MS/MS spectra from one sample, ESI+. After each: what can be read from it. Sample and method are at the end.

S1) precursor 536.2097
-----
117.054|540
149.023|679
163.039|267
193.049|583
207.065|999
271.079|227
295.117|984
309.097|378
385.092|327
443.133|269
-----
Likely formula C26H30O11 ([M+NH4]+, ion C26H34NO11+). Elutes at 811 s.
Annotated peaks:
  117.054 = C5H9O3+
  149.023 = C8H5O3+
  163.039 = C9H7O3+
  193.049 = C10H9O4+
  207.065 = C11H11O4+
  295.117 = C15H19O6+
  443.133 = C23H23O9+ loss of C3H11NO2

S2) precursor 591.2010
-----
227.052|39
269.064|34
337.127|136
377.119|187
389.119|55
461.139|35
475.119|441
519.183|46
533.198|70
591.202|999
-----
Likely formula C27H36O13 ([M+Na]+, ion C27H36NaO13+). Elutes at 838 s.
Annotated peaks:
  227.052 = C8H12NaO6+
  269.064 = C12H13O7+
  337.127 = C17H21O7+
  377.119 = C17H22NaO8+
  389.119 = C18H22NaO8+
  461.139 = C21H26NaO10+
  475.119 = C21H24NaO11+
  533.198 = C25H34NaO11+ loss of C2H2O2
  591.202 = C27H36NaO13+ (precursor)

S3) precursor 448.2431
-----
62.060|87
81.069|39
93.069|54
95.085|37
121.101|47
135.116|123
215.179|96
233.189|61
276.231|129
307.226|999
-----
[M+H]+ of LPE 16:3, C21H38NO7P (rule-based lipid annotation). Double-bond position and branching are not determined. Elutes at 883 s.
Annotated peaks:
  62.060 = C2H8NO+
  93.069 = C7H9+
  121.101 = C9H13+
  135.116 = C10H15+
  215.179 = C16H23+
  233.189 = C16H25O+
  276.231 = C18H30NO+
  307.226 = C19H31O3+

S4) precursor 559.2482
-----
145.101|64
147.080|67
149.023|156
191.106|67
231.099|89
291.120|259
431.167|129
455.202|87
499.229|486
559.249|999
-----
The ion is C28H40NaO10+. Elutes at 804 s.
Annotated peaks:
  145.101 = C11H13+
  147.080 = C10H11O+
  149.023 = C8H5O3+
  191.106 = C12H15O2+
  231.099 = C12H16NaO3+
  291.120 = C14H20NaO5+
  431.167 = C21H28NaO8+
  455.202 = C24H32NaO7+
  499.229 = C26H36NaO8+ loss of C2H4O2
  559.249 = C28H40NaO10+ (precursor)

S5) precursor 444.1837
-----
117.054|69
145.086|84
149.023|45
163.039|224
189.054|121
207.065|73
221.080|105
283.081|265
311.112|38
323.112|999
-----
Likely formula C20H26O10 ([M+NH4]+, ion C20H30NO10+). Likely class: Benzene and substituted derivatives. Elutes at 858 s.
Annotated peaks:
  117.054 = C5H9O3+
  145.086 = C7H13O3+
  149.023 = C8H5O3+
  163.039 = C9H7O3+
  189.054 = C11H9O3+
  207.065 = C11H11O4+
  221.080 = C12H13O4+
  283.081 = C13H15O7+
  323.112 = C16H19O7+

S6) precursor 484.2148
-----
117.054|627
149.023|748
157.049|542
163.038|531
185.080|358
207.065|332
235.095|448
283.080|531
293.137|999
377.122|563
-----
Likely formula C23H30O10 ([M+NH4]+, ion C23H34NO10+). Elutes at 876 s.
Annotated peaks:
  117.054 = C5H9O3+
  149.023 = C8H5O3+
  157.049 = C7H9O4+
  163.038 = C9H7O3+
  185.080 = C9H13O4+
  207.065 = C11H11O4+
  235.095 = C13H15O4+
  283.080 = C13H15O7+
  293.137 = C16H21O5+

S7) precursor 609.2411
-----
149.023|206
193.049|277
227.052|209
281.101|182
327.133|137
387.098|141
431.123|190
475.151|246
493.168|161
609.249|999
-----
Unassigned. Elutes at 813 s.

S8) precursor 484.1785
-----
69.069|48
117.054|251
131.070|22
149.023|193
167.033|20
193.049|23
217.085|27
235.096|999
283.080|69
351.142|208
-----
Ion formula probably C22H30NO11+. Elutes at 823 s.
Annotated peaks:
  69.069 = C5H9+
  117.054 = C5H9O3+
  149.023 = C8H5O3+
  235.096 = C13H15O4+
  283.080 = C13H15O7+
  351.142 = C18H23O7+

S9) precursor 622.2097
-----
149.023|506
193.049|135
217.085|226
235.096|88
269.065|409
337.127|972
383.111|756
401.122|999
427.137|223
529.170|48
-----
The ion is C29H36NO14+. Elutes at 882 s.
Annotated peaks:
  149.023 = C8H5O3+
  193.049 = C10H9O4+
  217.085 = C13H13O3+
  235.096 = C13H15O4+
  269.065 = C12H13O7+
  337.127 = C17H21O7+
  383.111 = C21H19O7+
  401.122 = C21H21O8+
  427.137 = C23H23O8+
  529.170 = C27H29O11+ loss of C2H7NO3

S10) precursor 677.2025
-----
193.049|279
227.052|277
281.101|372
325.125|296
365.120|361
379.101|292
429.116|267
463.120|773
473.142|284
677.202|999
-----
Likely formula C30H38O16 ([M+Na]+, ion C30H38NaO16+). Elutes at 791 s.
Annotated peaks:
  193.049 = C10H9O4+
  227.052 = C8H12NaO6+
  281.101 = C14H17O6+
  325.125 = C14H22NaO7+
  365.120 = C16H22NaO8+
  379.101 = C18H19O9+
  429.116 = C22H21O9+
  463.120 = C20H24NaO11+
  473.142 = C24H25O10+
  677.202 = C30H38NaO16+ (precursor)

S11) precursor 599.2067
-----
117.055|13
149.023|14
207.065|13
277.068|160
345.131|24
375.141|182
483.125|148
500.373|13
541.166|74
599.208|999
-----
Likely formula C29H36O12 ([M+Na]+, ion C29H36NaO12+). Elutes at 857 s.
Annotated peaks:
  117.055 = C5H9O3+
  149.023 = C8H5O3+
  277.068 = C12H14NaO6+
  345.131 = C19H21O6+
  375.141 = C18H24NaO7+
  483.125 = C23H24NaO10+
  541.166 = C26H30NaO11+ loss of C3H6O
  599.208 = C29H36NaO12+ (precursor)

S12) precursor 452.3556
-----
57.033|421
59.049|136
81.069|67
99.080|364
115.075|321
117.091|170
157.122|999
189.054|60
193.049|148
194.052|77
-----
Likely formula C23H46O7 ([M+NH4]+, ion C23H50NO7+). Likely class: Organooxygen compounds. Elutes at 889 s.
Annotated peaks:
  57.033 = C3H5O+
  59.049 = C3H7O+
  81.069 = C6H9+
  99.080 = C6H11O+
  115.075 = C6H11O2+
  117.091 = C6H13O2+
  157.122 = C9H17O2+

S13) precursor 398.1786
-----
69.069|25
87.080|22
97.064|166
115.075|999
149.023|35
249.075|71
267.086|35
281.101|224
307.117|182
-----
Likely formula C19H24O8 ([M+NH4]+, ion C19H28NO8+). Elutes at 782 s.
Annotated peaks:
  97.064 = C6H9O+
  115.075 = C6H11O2+
  249.075 = C13H13O5+
  281.101 = C14H17O6+
  307.117 = C16H19O6+ loss of C3H9NO2

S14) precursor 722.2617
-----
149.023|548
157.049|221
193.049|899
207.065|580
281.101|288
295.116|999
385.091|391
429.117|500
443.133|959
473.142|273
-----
Likely formula C34H40O16 ([M+NH4]+, ion C34H44NO16+). Elutes at 883 s.
Annotated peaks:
  149.023 = C8H5O3+
  157.049 = C7H9O4+
  193.049 = C10H9O4+
  207.065 = C11H11O4+
  281.101 = C14H17O6+
  295.116 = C15H19O6+
  385.091 = C20H17O8+
  429.117 = C22H21O9+
  443.133 = C23H23O9+
  473.142 = C24H25O10+

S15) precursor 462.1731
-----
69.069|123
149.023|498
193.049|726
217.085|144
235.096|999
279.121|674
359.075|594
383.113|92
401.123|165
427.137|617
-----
Likely formula C23H24O9 ([M+NH4]+, ion C23H28NO9+). Elutes at 848 s.
Annotated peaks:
  69.069 = C5H9+
  149.023 = C8H5O3+
  193.049 = C10H9O4+
  217.085 = C13H13O3+
  235.096 = C13H15O4+
  279.121 = C15H19O5+
  359.075 = C18H15O8+
  401.123 = C21H21O8+ loss of C2H7NO
  427.137 = C23H23O8+ loss of H2O + NH3

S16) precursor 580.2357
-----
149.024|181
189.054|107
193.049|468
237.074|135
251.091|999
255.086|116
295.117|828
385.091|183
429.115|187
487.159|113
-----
Likely formula C28H34O12 ([M+NH4]+, ion C28H38NO12+). Elutes at 805 s.
Annotated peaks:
  149.024 = C8H5O3+
  189.054 = C11H9O3+
  193.049 = C10H9O4+
  237.074 = C12H13O5+
  251.091 = C13H15O5+
  255.086 = C12H15O6+
  295.117 = C15H19O6+
  487.159 = C25H27O10+ loss of C3H11NO2

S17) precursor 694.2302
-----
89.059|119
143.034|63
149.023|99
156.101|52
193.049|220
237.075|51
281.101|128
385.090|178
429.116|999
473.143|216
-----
Likely formula C32H36O16 ([M+NH4]+, ion C32H40NO16+). Elutes at 773 s.
Annotated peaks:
  89.059 = C4H9O2+
  143.034 = C6H7O4+
  149.023 = C8H5O3+
  156.101 = C8H14NO2+
  193.049 = C10H9O4+
  237.075 = C12H13O5+
  281.101 = C14H17O6+
  385.090 = C20H17O8+
  429.116 = C22H21O9+
  473.143 = C24H25O10+

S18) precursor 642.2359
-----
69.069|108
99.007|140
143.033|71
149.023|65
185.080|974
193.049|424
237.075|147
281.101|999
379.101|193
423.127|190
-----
Likely formula C29H36O15 ([M+NH4]+, ion C29H40NO15+). Likely class: Carboxylic acids and derivatives. Elutes at 813 s.
Annotated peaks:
  69.069 = C5H9+
  99.007 = C4H3O3+
  143.033 = C6H7O4+
  149.023 = C8H5O3+
  185.080 = C9H13O4+
  193.049 = C10H9O4+
  237.075 = C12H13O5+
  281.101 = C14H17O6+
  379.101 = C18H19O9+
  423.127 = C20H23O10+

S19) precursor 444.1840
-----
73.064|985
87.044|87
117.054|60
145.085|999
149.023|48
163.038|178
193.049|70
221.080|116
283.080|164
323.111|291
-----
Likely formula C20H26O10 ([M+NH4]+, ion C20H30NO10+). Elutes at 881 s.
Annotated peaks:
  73.064 = C4H9O+
  87.044 = C4H7O2+
  117.054 = C5H9O3+
  145.085 = C7H13O3+
  149.023 = C8H5O3+
  163.038 = C9H7O3+
  193.049 = C10H9O4+
  221.080 = C12H13O4+
  283.080 = C13H15O7+
  323.111 = C16H19O7+

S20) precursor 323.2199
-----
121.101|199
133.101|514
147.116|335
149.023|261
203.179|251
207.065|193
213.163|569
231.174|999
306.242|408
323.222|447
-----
The ion is C19H31O4+. Elutes at 906 s.
Annotated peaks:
  121.101 = C9H13+
  133.101 = C10H13+
  147.116 = C11H15+
  149.023 = C8H5O3+
  203.179 = C15H23+
  213.163 = C16H21+
  231.174 = C16H23O+ loss of C3H8O3
  323.222 = C19H31O4+ (precursor)

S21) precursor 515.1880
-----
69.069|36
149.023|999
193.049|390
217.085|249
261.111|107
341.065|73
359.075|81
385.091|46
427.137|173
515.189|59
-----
Ion formula probably C27H31O10+. Elutes at 861 s.
Annotated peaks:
  149.023 = C8H5O3+
  193.049 = C10H9O4+
  217.085 = C13H13O3+
  261.111 = C15H17O4+
  341.065 = C18H13O7+
  359.075 = C18H15O8+
  385.091 = C20H17O8+
  427.137 = C23H23O8+ loss of C4H8O2
  515.189 = C27H31O10+ (precursor)

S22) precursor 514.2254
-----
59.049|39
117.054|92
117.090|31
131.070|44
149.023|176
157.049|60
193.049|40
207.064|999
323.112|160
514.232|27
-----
Likely formula C24H32O11 ([M+NH4]+, ion C24H36NO11+). Elutes at 789 s.
Annotated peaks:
  117.054 = C5H9O3+
  131.070 = C6H11O3+
  149.023 = C8H5O3+
  157.049 = C7H9O4+
  193.049 = C10H9O4+
  207.064 = C11H11O4+
  323.112 = C16H19O7+
  514.232 = C24H36NO11+ (precursor)

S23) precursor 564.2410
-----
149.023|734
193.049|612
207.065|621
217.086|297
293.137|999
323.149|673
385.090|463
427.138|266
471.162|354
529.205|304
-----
Likely formula C28H34O11 ([M+NH4]+, ion C28H38NO11+). Elutes at 911 s.
Annotated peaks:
  149.023 = C8H5O3+
  193.049 = C10H9O4+
  207.065 = C11H11O4+
  217.086 = C13H13O3+
  293.137 = C16H21O5+
  323.149 = C17H23O6+
  529.205 = C28H33O10+ loss of H2O + NH3

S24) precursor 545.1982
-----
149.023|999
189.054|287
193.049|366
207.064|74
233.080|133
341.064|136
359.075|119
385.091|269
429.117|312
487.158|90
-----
The ion is C28H33O11+. Elutes at 804 s.
Annotated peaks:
  149.023 = C8H5O3+
  189.054 = C11H9O3+
  193.049 = C10H9O4+
  207.064 = C11H11O4+
  233.080 = C13H13O4+
  341.064 = C18H13O7+
  359.075 = C18H15O8+
  385.091 = C20H17O8+
  429.117 = C22H21O9+
  487.158 = C25H27O10+ loss of C3H6O

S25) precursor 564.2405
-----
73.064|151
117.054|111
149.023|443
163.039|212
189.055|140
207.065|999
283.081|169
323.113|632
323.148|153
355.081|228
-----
Likely formula C28H34O11 ([M+NH4]+, ion C28H38NO11+). Elutes at 936 s.
Annotated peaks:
  73.064 = C4H9O+
  117.054 = C5H9O3+
  149.023 = C8H5O3+
  163.039 = C9H7O3+
  189.055 = C11H9O3+
  207.065 = C11H11O4+
  283.081 = C13H15O7+
  323.148 = C17H23O6+

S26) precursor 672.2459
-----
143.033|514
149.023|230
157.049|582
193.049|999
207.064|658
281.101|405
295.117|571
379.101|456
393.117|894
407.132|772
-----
Likely formula C30H38O16 ([M+NH4]+, ion C30H42NO16+). Elutes at 774 s.
Annotated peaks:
  143.033 = C6H7O4+
  149.023 = C8H5O3+
  157.049 = C7H9O4+
  193.049 = C10H9O4+
  207.064 = C11H11O4+
  281.101 = C14H17O6+
  295.117 = C15H19O6+
  379.101 = C18H19O9+
  393.117 = C19H21O9+
  407.132 = C20H23O9+

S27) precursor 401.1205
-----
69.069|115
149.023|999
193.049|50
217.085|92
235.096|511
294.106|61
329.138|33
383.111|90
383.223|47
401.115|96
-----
Likely formula C21H20O8 ([M+H]+, ion C21H21O8+). Elutes at 839 s.
Structure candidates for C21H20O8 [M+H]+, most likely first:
  CC(C)(COC(=O)c1ccc(C(=O)O)cc1)COC(=O)c1ccc(C(=O)O)cc1 (0.19)
  CC(C)(COC(=O)c1ccccc1C(=O)O)COC(=O)c1ccccc1C(=O)O (0.12)
  CC(C)(COC(=O)c1cccc(C(=O)O)c1)COC(=O)c1cccc(C(=O)O)c1 (0.09)
  4-[5-(4-carboxybenzoyl)oxypentoxycarbonyl]benzoic acid, O=C(O)c1ccc(C(=O)OCCCCCOC(=O)c2ccc(C(=O)O)cc2)cc1 (0.05)
  none of these (0.55)
Annotated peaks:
  69.069 = C5H9+
  149.023 = C8H5O3+
  193.049 = C10H9O4+
  217.085 = C13H13O3+
  235.096 = C13H15O4+
  383.111 = C21H19O7+ loss of H2O

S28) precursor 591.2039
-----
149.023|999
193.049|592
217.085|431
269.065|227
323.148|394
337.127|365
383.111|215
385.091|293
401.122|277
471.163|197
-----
The ion is C29H35O13+. Elutes at 874 s.
Annotated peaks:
  149.023 = C8H5O3+
  193.049 = C10H9O4+
  217.085 = C13H13O3+
  269.065 = C12H13O7+
  323.148 = C17H23O6+
  337.127 = C17H21O7+
  383.111 = C21H19O7+
  385.091 = C20H17O8+
  401.122 = C21H21O8+
  471.163 = C25H27O9+

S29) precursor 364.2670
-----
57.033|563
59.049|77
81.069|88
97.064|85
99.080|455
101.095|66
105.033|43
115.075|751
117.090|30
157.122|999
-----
Likely formula C18H34O6 ([M+NH4]+, ion C18H38NO6+). Elutes at 826 s.
Annotated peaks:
  57.033 = C3H5O+
  59.049 = C3H7O+
  81.069 = C6H9+
  97.064 = C6H9O+
  99.080 = C6H11O+
  101.095 = C6H13O+
  105.033 = C7H5O+
  115.075 = C6H11O2+
  157.122 = C9H17O2+

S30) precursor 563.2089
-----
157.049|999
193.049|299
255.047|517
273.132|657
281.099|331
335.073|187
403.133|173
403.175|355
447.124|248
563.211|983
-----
The ion is C28H35O12+. Another ion of the same compound would help confirm this. Elutes at 805 s.
Annotated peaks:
  157.049 = C7H9O4+
  193.049 = C10H9O4+
  273.132 = C13H21O6+
  403.175 = C22H27O7+
  563.211 = C28H35O12+ (precursor)

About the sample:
Source given for the study: environmental samples
Mass spectrometer: LTQ Orbitrap Elite
Extract: solid phase extraction, PPL 200 mg
Material: bulk seawater dissolved organic matter
Study: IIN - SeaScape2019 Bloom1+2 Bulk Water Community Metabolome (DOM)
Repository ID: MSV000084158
